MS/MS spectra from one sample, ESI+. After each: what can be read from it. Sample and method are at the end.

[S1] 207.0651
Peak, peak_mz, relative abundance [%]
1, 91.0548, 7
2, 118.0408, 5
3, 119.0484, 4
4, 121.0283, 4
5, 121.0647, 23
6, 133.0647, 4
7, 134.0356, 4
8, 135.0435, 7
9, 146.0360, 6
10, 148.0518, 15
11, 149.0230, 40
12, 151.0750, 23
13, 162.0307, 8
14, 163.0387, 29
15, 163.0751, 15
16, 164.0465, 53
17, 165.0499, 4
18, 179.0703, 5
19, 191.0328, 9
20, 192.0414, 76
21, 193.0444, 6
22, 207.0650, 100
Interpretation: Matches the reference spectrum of Citropten. Formula C11H10O4, ion [M+H]+, structure COc1cc(OC)c2ccc(=O)oc2c1. Stereochemistry is not determined. RT 5.0 min.
Peak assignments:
  207.0650: precursor
  192.0414: C10H8O4+•
  191.0328: C10H7O4+ (CH4 lost)
  179.0703: C10H11O3+ (CO lost)
  164.0465: C9H8O3+•
  163.0751: C10H11O2+ (CO2 lost)
  163.0387: C9H7O3+ (C2H4O lost)
  162.0307: C9H6O3+•
  151.0750: C9H11O2+ (C2O2 lost)
  149.0230: C8H5O3+ (C3H6O lost)
  148.0518: C9H8O2+•
  135.0435: C8H7O2+ (C3H4O2 lost)
  133.0647: C9H9O+ (C2H2O3 lost)
  121.0647: C8H9O+ (C3H2O3 lost)
  119.0484: C8H7O+ (C3H4O3 lost)
  91.0548: C7H7+

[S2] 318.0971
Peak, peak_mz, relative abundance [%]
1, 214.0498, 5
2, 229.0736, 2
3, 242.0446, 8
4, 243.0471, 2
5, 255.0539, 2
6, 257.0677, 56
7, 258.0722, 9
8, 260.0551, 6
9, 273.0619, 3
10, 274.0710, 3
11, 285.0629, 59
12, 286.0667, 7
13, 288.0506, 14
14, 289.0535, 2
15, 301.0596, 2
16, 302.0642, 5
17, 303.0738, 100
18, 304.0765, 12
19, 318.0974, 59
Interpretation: Ion C16H16NO6+, likely [M+H]+ of C16H15NO6; structure open. Estimated probability 1.00. RT 4.8 min.
Peak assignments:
  318.0974: precursor
  303.0738: C15H13NO6+•
  288.0506: C14H10NO6+ (C2H6 lost)
  285.0629: C15H11NO5+•
  260.0551: C13H10NO5+ (C3H6O lost)
  257.0677: C14H11NO4+•
  242.0446: C13H8NO4+ (C3H8O2 lost)
  214.0498: C12H8NO3+

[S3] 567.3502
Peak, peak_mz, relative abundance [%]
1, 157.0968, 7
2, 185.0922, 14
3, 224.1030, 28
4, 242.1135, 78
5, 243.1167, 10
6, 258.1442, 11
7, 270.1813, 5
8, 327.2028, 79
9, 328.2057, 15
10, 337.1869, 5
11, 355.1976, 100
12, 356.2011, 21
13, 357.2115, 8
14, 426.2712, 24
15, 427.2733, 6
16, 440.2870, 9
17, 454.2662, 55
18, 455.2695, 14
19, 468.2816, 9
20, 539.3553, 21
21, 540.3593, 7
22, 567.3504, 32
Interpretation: Ion C27H47N6O7+, likely [M+H]+ of C27H46N6O7; structure open. Estimated probability 1.00. RT 4.7 min.
Chance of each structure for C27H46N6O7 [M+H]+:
  Cyclo(glycylleucylvalylleucylprolylseryl), CC(C)CC1N=C(O)C(C(C)C)N=C(O)C(CC(C)C)N=C(O)CN=C(O)C(CO)N=C(O)C2CCCN2C1=O: 0.09
  CCC(C)C1NC(=O)CNC(=O)C(CO)NC(=O)C2CCCN2C(=O)C(C(C)CC)NC(=O)C(C(C)C)NC1=O (in silico): 0.06
  not listed: 0.85
Peak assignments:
  567.3504: precursor
  539.3553: C26H47N6O6+ (CO lost)
  468.2816: C22H38N5O6+ (C5H9NO lost)
  454.2662: C21H36N5O6+
  440.2870: C21H38N5O5+
  426.2712: C20H36N5O5+
  355.1976: C16H27N4O5+
  337.1869: C16H25N4O4+
  327.2028: C15H27N4O4+
  270.1813: C13H24N3O3+
  258.1442: C11H20N3O4+
  242.1135: C10H16N3O4+
  224.1030: C10H14N3O3+
  185.0922: C8H13N2O3+
  157.0968: C7H13N2O2+

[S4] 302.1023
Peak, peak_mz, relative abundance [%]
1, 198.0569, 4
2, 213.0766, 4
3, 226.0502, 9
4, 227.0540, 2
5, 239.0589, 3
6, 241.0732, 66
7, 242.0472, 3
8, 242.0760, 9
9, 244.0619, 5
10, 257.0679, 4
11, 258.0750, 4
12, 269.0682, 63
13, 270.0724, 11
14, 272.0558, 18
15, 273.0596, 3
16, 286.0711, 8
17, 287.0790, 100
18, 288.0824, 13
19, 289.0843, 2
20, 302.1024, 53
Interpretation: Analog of 2-hydroxy-1,3-dimethoxy-10-methylacridin-9-one (COc1cc2c(c(OC)c1O)c(=O)c1ccccc1n2C); mass difference +15.9949, +O. Likely C16H15NO5, observed as [M+H]+. Reads as an extra oxygen (hydroxylated or oxidized form). The link is tentative. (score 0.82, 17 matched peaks). RT 5.2 min.
Peak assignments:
  302.1024: precursor
  287.0790: C15H13NO5+•
  286.0711: C15H12NO5+ (CH4 lost)
  272.0558: C14H10NO5+ (C2H6 lost)
  269.0682: C15H11NO4+•
  258.0750: C14H12NO4+ (C2H4O lost)
  241.0732: C14H11NO3+•
  226.0502: C13H8NO3+ (C3H8O2 lost)

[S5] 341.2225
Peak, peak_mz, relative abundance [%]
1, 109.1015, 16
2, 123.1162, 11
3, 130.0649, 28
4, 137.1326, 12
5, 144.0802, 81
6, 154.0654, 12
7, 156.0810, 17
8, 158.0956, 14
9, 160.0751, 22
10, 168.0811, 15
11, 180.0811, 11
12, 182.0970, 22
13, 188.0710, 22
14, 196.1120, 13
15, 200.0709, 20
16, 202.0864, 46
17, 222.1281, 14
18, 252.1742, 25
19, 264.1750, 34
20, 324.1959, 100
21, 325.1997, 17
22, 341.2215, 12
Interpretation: Tentative composition C21H29N2O2+. Estimated probability 0.70. RT 5.3 min.
Chance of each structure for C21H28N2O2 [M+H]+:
  3-geranyl-2,3-dihydro-2,N(alpha)-cyclo-tryptophan, CC(C)=CCCC(C)=CCC12CC(C(=O)O)NC1Nc1ccccc12: 0.34
  CC(C)=CCCC(C)=CCc1cccc2[nH]cc(CC(N)C(=O)O)c12: 0.08
  CC(C)=CCCC(C)=CCc1cccc2c(CC(N)C(=O)O)c[nH]c12: 0.04
  CC(C)=CCCC(C)=CCc1[nH]c2ccccc2c1CC(N)C(=O)O: 0.03
  not listed: 0.51
Peak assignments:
  341.2215: precursor
  324.1959: C21H26NO2+ (NH3 lost)
  264.1750: C19H22N+ (C2H7NO2 lost)
  252.1742: C18H22N+ (C3H7NO2 lost)
  222.1281: C16H16N+
  202.0864: C12H12NO2+
  200.0709: C12H10NO2+
  196.1120: C14H14N+
  188.0710: C11H10NO2+
  182.0970: C13H12N+
  180.0811: C13H10N+
  168.0811: C12H10N+
  160.0751: C10H10NO+
  158.0956: C11H12N+
  156.0810: C11H10N+
  154.0654: C11H8N+
  144.0802: C10H10N+
  137.1326: C10H17+
  130.0649: C9H8N+
  123.1162: C9H15+
  109.1015: C8H13+

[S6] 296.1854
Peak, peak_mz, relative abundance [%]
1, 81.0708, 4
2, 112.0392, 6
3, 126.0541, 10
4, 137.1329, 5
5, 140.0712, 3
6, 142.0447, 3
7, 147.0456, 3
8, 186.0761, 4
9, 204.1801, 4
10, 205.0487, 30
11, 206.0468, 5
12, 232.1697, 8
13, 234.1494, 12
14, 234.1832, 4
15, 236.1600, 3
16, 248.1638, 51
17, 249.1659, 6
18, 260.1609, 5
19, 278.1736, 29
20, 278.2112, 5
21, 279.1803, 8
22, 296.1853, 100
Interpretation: Ion formula C16H26NO4+; adduct and structure open. Estimated probability 0.99. RT 5.0 min.
Peak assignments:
  296.1853: precursor
  248.1638: C15H22NO2+ (CH4O2 lost)
  234.1494: C14H20NO2+ (C2H6O2 lost)
  232.1697: C15H22NO+ (CH2O2 + H2O lost)
  186.0761: C8H12NO4+
  140.0712: C7H10NO2+
  137.1329: C10H17+
  126.0541: C6H8NO2+
  112.0392: C5H6NO2+

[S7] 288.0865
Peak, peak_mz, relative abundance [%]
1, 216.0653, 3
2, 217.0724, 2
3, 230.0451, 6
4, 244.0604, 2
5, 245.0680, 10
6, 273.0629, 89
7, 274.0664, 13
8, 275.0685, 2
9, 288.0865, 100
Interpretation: Ion C15H14NO5+, likely [M+H]+ of C15H13NO5; structure open. Estimated probability 1.00. RT 5.1 min.
Peak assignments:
  288.0865: precursor
  273.0629: C14H11NO5+•
  245.0680: C13H11NO4+•
  230.0451: C12H8NO4+ (C3H6O lost)

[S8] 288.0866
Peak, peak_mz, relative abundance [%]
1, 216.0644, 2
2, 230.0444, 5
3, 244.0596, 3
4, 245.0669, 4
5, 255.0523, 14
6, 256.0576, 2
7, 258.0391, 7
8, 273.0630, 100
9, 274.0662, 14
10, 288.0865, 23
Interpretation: Ion C15H14NO5+, likely [M+H]+ of C15H13NO5; structure open. Estimated probability 0.98. RT 5.0 min.
Peak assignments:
  288.0865: precursor
  273.0630: C14H11NO5+•
  258.0391: C13H8NO5+ (C2H6 lost)
  255.0523: C14H9NO4+•
  230.0444: C12H8NO4+ (C3H6O lost)

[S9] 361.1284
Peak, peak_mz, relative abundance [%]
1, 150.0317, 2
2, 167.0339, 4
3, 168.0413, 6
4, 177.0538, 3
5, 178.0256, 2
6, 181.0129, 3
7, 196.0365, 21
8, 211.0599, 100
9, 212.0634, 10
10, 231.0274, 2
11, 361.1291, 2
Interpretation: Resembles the [M+H]+ spectrum of 2',3-Dihydroxy-4,4',6'-Trimethoxychalcone (COc1cc(O)c(C(=O)C=Cc2ccc(OC)c(O)c2)c(OC)c1, m/z 331.1176); the precursor differs by +CH2O. So [M+H]+ of C19H20O7. Treat the relationship as a lead only. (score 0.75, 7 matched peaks). RT 5.2 min.
Peak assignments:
  361.1291: precursor
  211.0599: C10H11O5+
  196.0365: C9H8O5+•
  177.0538: C10H9O3+

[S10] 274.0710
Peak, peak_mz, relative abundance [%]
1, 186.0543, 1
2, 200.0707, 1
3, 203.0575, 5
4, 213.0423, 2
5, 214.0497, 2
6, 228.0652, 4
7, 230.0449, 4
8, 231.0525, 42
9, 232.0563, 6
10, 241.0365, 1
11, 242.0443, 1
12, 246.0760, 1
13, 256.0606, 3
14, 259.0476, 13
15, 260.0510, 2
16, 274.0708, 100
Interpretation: Ion C14H12NO5+, likely [M+H]+ of C14H11NO5; structure open. Estimated probability 0.99. RT 4.6 min.
Peak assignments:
  274.0708: precursor
  259.0476: C13H9NO5+•
  256.0606: C14H10NO4+ (H2O lost)
  231.0525: C12H9NO4+•
  230.0449: C12H8NO4+ (C2H4O lost)
  228.0652: C13H10NO3+ (CH2O2 lost)
  214.0497: C12H8NO3+ (C2H4O2 lost)
  203.0575: C11H9NO3+•

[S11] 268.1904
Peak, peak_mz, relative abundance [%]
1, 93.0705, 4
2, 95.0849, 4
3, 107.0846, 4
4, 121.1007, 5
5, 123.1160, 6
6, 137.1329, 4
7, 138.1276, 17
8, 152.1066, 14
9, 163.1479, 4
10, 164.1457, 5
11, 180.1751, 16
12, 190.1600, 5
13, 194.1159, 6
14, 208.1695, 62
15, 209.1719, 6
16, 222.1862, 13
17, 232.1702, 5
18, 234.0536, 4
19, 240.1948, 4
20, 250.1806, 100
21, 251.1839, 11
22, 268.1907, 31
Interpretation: Ion C15H26NO3+, likely [M+H]+ of C15H25NO3; structure open. Estimated probability 0.94. RT 4.3 min.
Peak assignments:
  268.1907: precursor
  250.1806: C15H24NO2+ (H2O lost)
  240.1948: C14H26NO2+ (CO lost)
  232.1702: C15H22NO+ (2 H2O lost)
  208.1695: C13H22NO+ (C2H4O2 lost)
  180.1751: C12H22N+ (C3H4O3 lost)
  163.1479: C12H19+
  152.1066: C9H14NO+
  138.1276: C9H16N+
  137.1329: C10H17+
  123.1160: C9H15+
  121.1007: C9H13+
  107.0846: C8H11+
  95.0849: C7H11+
  93.0705: C7H9+

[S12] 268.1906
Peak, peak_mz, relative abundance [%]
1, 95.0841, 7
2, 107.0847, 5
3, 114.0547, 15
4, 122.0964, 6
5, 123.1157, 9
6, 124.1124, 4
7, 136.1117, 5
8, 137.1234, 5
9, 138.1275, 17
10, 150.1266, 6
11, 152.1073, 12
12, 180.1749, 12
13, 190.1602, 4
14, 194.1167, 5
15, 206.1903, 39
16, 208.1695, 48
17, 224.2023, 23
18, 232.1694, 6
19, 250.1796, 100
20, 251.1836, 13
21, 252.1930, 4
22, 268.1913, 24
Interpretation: Ion C15H26NO3+, likely [M+H]+ of C15H25NO3; structure open. Estimated probability 0.90. RT 4.3 min.
Peak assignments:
  268.1913: precursor
  250.1796: C15H24NO2+ (H2O lost)
  232.1694: C15H22NO+ (2 H2O lost)
  208.1695: C13H22NO+ (C2H4O2 lost)
  206.1903: C14H24N+ (CH2O3 lost)
  194.1167: C11H16NO2+ (C4H10O lost)
  180.1749: C12H22N+ (C3H4O3 lost)
  152.1073: C9H14NO+
  150.1266: C10H16N+
  138.1275: C9H16N+
  136.1117: C9H14N+
  124.1124: C8H14N+
  123.1157: C9H15+
  122.0964: C8H12N+
  114.0547: C5H8NO2+
  107.0847: C8H11+

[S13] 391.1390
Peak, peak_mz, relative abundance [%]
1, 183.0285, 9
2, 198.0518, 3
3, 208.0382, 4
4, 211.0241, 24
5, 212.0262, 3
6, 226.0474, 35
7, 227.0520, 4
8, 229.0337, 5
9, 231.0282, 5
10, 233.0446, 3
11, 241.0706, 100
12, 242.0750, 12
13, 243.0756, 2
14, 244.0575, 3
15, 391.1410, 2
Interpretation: Ion C20H23O8+, likely [M+H]+ of C20H22O8; structure open. Estimated probability 0.97. RT 5.3 min.
Chance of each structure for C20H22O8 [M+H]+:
  COc1ccc(C=CC(=O)c2c(O)c(OC)c(OC)c(OC)c2OC)cc1O: 0.13
  COc1cc(C2CC(=O)c3c(OC)c(OC)c(OC)c(OC)c3O2)ccc1O (in silico): 0.04
  COc1ccc(C2CC(=O)c3c(OC)c(OC)c(OC)c(OC)c3O2)cc1O (in silico): 0.03
  not listed: 0.80
Peak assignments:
  391.1410: precursor
  241.0706: C11H13O6+
  231.0282: C12H7O5+
  229.0337: C9H9O7+
  226.0474: C10H10O6+•
  211.0241: C9H7O6+
  183.0285: C8H7O5+

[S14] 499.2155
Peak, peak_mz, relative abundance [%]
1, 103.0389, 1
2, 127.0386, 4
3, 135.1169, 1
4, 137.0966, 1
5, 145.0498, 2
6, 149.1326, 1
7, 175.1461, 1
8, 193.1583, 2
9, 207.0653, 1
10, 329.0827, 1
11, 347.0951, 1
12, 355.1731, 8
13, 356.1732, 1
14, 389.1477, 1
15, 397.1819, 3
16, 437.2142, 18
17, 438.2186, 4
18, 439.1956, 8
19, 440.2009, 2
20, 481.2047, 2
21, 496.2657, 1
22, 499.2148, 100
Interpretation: Ion C22H36NaO11+, likely [M+Na]+ of C22H36O11; structure open. Class: Saccharolipids. Estimated probability 0.95. RT 4.4 min.
Chance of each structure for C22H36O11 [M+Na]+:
  CC(O)(CC(=O)O)CC(=O)OCC1OC(OC2CC3C(O)CC2(C)C3(C)C)C(O)C(O)C1O: 0.21
  not listed: 0.79
Peak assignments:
  499.2148: precursor
  481.2047: C22H34NaO10+ (H2O lost)
  439.1956: C22H31O9+ (H5NaO2 lost)
  437.2142: C21H34NaO8+ (CH2O3 lost)
  397.1819: C18H30NaO8+
  355.1731: C16H28NaO7+
  347.0951: C12H20NaO10+
  329.0827: C12H18NaO9+
  207.0653: C11H11O4+
  193.1583: C13H21O+
  149.1326: C11H17+
  145.0498: C6H9O4+
  137.0966: C9H13O+
  135.1169: C10H15+
  127.0386: C6H7O3+
  103.0389: C4H7O3+

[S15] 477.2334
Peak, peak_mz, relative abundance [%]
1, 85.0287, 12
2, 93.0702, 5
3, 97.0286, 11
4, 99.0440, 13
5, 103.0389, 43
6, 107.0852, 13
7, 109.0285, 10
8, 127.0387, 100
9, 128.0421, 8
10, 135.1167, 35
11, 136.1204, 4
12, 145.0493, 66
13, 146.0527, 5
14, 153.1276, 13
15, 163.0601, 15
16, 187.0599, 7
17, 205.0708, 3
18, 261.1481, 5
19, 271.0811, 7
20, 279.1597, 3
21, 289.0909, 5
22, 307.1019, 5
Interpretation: Ion formula C22H37O11+; adduct and structure open. Class: Saccharolipids. Estimated probability 0.96. RT 4.4 min.
Peak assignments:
  307.1019: C12H19O9+
  289.0909: C12H17O8+
  271.0811: C12H15O7+
  261.1481: C16H21O3+
  187.0599: C8H11O5+
  163.0601: C6H11O5+
  153.1276: C10H17O+
  145.0493: C6H9O4+
  135.1167: C10H15+
  127.0387: C6H7O3+
  109.0285: C6H5O2+
  107.0852: C8H11+
  103.0389: C4H7O3+
  99.0440: C5H7O2+
  97.0286: C5H5O2+
  93.0702: C7H9+
  85.0287: C4H5O2+

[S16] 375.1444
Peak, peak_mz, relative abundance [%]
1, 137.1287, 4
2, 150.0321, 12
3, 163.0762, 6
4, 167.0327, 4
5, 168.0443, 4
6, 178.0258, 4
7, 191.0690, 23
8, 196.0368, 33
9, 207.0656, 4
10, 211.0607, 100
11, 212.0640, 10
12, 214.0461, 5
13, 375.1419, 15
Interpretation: Ion C20H23O7+, likely [M+H]+ of C20H22O7; structure open. Estimated probability 1.00. RT 5.1 min.
Peak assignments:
  375.1419: precursor
  211.0607: C10H11O5+
  207.0656: C11H11O4+
  196.0368: C9H8O5+•

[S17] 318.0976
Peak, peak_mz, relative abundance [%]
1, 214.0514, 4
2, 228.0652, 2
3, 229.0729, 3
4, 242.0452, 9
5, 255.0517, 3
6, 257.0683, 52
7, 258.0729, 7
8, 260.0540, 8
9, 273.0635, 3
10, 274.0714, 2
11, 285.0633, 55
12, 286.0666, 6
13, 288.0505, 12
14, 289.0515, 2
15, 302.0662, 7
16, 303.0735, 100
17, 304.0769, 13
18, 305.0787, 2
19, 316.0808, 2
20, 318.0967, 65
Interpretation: Ion C16H16NO6+, likely [M+H]+ of C16H15NO6; structure open. Estimated probability 1.00. RT 4.8 min.
Peak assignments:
  318.0967: precursor
  303.0735: C15H13NO6+•
  302.0662: C15H12NO6+ (CH4 lost)
  288.0505: C14H10NO6+ (C2H6 lost)
  285.0633: C15H11NO5+•
  257.0683: C14H11NO4+•
  242.0452: C13H8NO4+ (C3H8O2 lost)

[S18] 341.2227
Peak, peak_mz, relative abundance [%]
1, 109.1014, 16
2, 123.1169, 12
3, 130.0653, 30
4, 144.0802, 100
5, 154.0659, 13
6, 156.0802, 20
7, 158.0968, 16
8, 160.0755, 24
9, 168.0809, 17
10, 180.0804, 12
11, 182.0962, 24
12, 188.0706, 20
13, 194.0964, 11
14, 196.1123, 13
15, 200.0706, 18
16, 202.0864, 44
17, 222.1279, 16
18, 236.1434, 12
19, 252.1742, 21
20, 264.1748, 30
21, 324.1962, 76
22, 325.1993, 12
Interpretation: Tentative composition C21H29N2O2+. Estimated probability 0.70. RT 5.4 min.
Chance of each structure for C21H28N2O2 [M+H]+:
  3-geranyl-2,3-dihydro-2,N(alpha)-cyclo-tryptophan, CC(C)=CCCC(C)=CCC12CC(C(=O)O)NC1Nc1ccccc12: 0.34
  CC(C)=CCCC(C)=CCc1cccc2[nH]cc(CC(N)C(=O)O)c12: 0.08
  CC(C)=CCCC(C)=CCc1cccc2c(CC(N)C(=O)O)c[nH]c12: 0.04
  CC(C)=CCCC(C)=CCc1[nH]c2ccccc2c1CC(N)C(=O)O: 0.03
  not listed: 0.51
Peak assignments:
  324.1962: C21H26NO2+ (NH3 lost)
  264.1748: C19H22N+ (C2H7NO2 lost)
  252.1742: C18H22N+ (C3H7NO2 lost)
  236.1434: C17H18N+
  222.1279: C16H16N+
  202.0864: C12H12NO2+
  200.0706: C12H10NO2+
  196.1123: C14H14N+
  194.0964: C14H12N+
  188.0706: C11H10NO2+
  182.0962: C13H12N+
  180.0804: C13H10N+
  168.0809: C12H10N+
  160.0755: C10H10NO+
  158.0968: C11H12N+
  156.0802: C11H10N+
  154.0659: C11H8N+
  144.0802: C10H10N+
  130.0653: C9H8N+
  123.1169: C9H15+
  109.1014: C8H13+

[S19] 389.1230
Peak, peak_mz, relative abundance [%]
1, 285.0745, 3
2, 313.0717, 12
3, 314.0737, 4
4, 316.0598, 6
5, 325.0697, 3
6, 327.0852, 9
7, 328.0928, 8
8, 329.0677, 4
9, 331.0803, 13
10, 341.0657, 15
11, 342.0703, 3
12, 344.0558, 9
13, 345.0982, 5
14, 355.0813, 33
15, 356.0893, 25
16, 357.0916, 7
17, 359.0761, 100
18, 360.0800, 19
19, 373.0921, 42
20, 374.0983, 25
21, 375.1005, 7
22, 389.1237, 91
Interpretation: Artemetin, COc1ccc(-c2oc3cc(OC)c(OC)c(O)c3c(=O)c2OC)cc1OC or a close isomer (C20H20O8, [M+H]+). Estimated probability 0.98. RT 5.2 min.
Chance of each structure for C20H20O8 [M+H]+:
  Artemetin, COc1ccc(-c2oc3cc(OC)c(OC)c(O)c3c(=O)c2OC)cc1OC: 0.12
  not listed: 0.88
Peak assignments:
  389.1237: precursor
  374.0983: C19H18O8+•
  373.0921: C19H17O8+ (CH4 lost)
  359.0761: C18H15O8+ (C2H6 lost)
  356.0893: C19H16O7+•
  355.0813: C19H15O7+ (CH6O lost)
  341.0657: C18H13O7+ (C2H8O lost)
  331.0803: C17H15O7+ (C3H6O lost)
  327.0852: C18H15O6+ (C2H6O2 lost)

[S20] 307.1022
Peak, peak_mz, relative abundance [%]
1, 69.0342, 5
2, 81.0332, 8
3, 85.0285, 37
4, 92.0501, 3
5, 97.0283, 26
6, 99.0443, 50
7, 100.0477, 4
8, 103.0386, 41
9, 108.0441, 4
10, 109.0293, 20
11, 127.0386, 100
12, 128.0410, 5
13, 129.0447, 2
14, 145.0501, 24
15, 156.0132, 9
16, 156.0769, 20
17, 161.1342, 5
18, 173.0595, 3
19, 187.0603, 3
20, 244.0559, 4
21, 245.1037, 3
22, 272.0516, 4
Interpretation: Ion formula C12H19O9+; adduct and structure open. Estimated probability 1.00. RT 4.3 min.
Chance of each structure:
  CC(O)(CC(=O)O)CC(=O)OCC1OC(O)C(O)C(O)C1O as [M+H-H2O]+: 0.30
  OCC1=CC(O)C(O)C(OC2C(CO)OC(O)C(O)C2O)O1 as [M+H-H2O]+: 0.04
  CC(=O)OCC1OC(OC2COC(=O)C2)C(O)C(O)C1O as [M+H]+ (in silico): 0.04
  not listed: 0.62
Peak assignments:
  145.0501: C6H9O4+
  127.0386: C6H7O3+
  109.0293: C6H5O2+
  103.0386: C4H7O3+
  99.0443: C5H7O2+
  97.0283: C5H5O2+
  85.0285: C4H5O2+
  81.0332: C5H5O+
  69.0342: C4H5O+

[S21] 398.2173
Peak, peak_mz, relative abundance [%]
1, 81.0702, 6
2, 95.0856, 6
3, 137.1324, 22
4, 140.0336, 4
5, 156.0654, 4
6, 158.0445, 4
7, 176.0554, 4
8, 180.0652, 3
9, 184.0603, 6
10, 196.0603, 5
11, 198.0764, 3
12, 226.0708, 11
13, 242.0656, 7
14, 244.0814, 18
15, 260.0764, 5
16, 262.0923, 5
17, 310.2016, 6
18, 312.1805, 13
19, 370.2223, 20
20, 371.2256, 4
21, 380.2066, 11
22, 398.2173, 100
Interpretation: Ion formula C20H32NO7+; adduct and structure open. Estimated probability 0.91. RT 5.4 min.
Peak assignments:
  398.2173: precursor
  380.2066: C20H30NO6+ (H2O lost)
  370.2223: C19H32NO6+ (CO lost)
  312.1805: C16H26NO5+ (C4H6O2 lost)
  310.2016: C17H28NO4+ (C3H4O3 lost)
  262.0923: C10H16NO7+
  260.0764: C10H14NO7+
  244.0814: C10H14NO6+
  242.0656: C10H12NO6+
  226.0708: C10H12NO5+
  198.0764: C9H12NO4+
  196.0603: C9H10NO4+
  184.0603: C8H10NO4+
  180.0652: C9H10NO3+
  176.0554: C6H10NO5+
  158.0445: C6H8NO4+
  156.0654: C7H10NO3+
  140.0336: C6H6NO3+
  137.1324: C10H17+
  95.0856: C7H11+
  81.0702: C6H9+

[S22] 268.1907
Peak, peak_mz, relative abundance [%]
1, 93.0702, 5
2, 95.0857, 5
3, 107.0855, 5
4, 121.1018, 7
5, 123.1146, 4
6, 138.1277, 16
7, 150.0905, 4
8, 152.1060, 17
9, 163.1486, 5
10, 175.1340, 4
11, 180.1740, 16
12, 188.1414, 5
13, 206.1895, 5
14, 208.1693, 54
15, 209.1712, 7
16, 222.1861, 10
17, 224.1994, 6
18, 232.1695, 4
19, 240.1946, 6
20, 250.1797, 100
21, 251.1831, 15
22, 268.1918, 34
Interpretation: Ion C15H26NO3+, likely [M+H]+ of C15H25NO3; structure open. Estimated probability 0.94. RT 4.3 min.
Peak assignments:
  268.1918: precursor
  250.1797: C15H24NO2+ (H2O lost)
  240.1946: C14H26NO2+ (CO lost)
  208.1693: C13H22NO+ (C2H4O2 lost)
  206.1895: C14H24N+ (CH2O3 lost)
  180.1740: C12H22N+ (C3H4O3 lost)
  163.1486: C12H19+
  152.1060: C9H14NO+
  138.1277: C9H16N+
  121.1018: C9H13+
  107.0855: C8H11+
  95.0857: C7H11+
  93.0702: C7H9+

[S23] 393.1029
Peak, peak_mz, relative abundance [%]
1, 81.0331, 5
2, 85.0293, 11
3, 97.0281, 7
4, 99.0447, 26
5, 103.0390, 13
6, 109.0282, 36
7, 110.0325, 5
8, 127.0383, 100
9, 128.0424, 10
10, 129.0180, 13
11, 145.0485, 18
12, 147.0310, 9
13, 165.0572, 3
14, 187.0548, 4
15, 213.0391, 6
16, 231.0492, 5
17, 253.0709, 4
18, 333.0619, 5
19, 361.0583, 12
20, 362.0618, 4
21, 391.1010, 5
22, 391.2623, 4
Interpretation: Ion formula C15H21O12+; adduct and structure open. Estimated probability 0.98. RT 5.0 min.
Peak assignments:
  231.0492: C9H11O7+
  213.0391: C9H9O6+
  145.0485: C6H9O4+
  129.0180: C5H5O4+
  127.0383: C6H7O3+
  109.0282: C6H5O2+
  103.0390: C4H7O3+
  99.0447: C5H7O2+
  97.0281: C5H5O2+
  81.0331: C5H5O+

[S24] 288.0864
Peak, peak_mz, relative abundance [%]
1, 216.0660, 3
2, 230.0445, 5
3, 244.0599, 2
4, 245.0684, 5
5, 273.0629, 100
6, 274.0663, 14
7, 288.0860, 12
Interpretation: Ion C15H14NO5+, likely [M+H]+ of C15H13NO5; structure open. Estimated probability 1.00. RT 5.1 min.
Peak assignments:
  288.0860: precursor
  273.0629: C14H11NO5+•
  230.0445: C12H8NO4+ (C3H6O lost)

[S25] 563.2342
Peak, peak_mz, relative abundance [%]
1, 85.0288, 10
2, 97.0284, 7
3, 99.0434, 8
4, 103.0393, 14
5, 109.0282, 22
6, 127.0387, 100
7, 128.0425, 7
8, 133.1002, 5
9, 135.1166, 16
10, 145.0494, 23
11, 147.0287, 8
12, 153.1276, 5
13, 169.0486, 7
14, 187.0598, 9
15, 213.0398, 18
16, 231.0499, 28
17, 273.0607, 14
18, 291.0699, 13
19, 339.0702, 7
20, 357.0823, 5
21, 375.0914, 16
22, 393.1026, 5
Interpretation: Ion C25H39O14+, likely [M+H]+ of C25H38O14; structure open. Estimated probability 0.95. RT 4.6 min.
Peak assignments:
  393.1026: C15H21O12+
  375.0914: C15H19O11+
  357.0823: C15H17O10+
  291.0699: C11H15O9+
  273.0607: C11H13O8+
  231.0499: C9H11O7+
  213.0398: C9H9O6+
  187.0598: C8H11O5+
  169.0486: C8H9O4+
  153.1276: C10H17O+
  147.0287: C5H7O5+
  145.0494: C6H9O4+
  135.1166: C10H15+
  133.1002: C10H13+
  127.0387: C6H7O3+
  109.0282: C6H5O2+
  103.0393: C4H7O3+
  99.0434: C5H7O2+
  97.0284: C5H5O2+
  85.0288: C4H5O2+

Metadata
Source given for the study: food metagenome
Acquired on: maXis
Preparation in this study: Standard ethanol extraction; C18 reversed-phase UHPLC; Bruker maXis Impact QTOF, positive polarity data-dependent LC-MS/MS.
Sample: method: dilution 1x; extract: ethanol; material: polluted grapefruit outer skin, washed, unexposed to air
Project: GFOP - Food - Plate16 fruit/veg
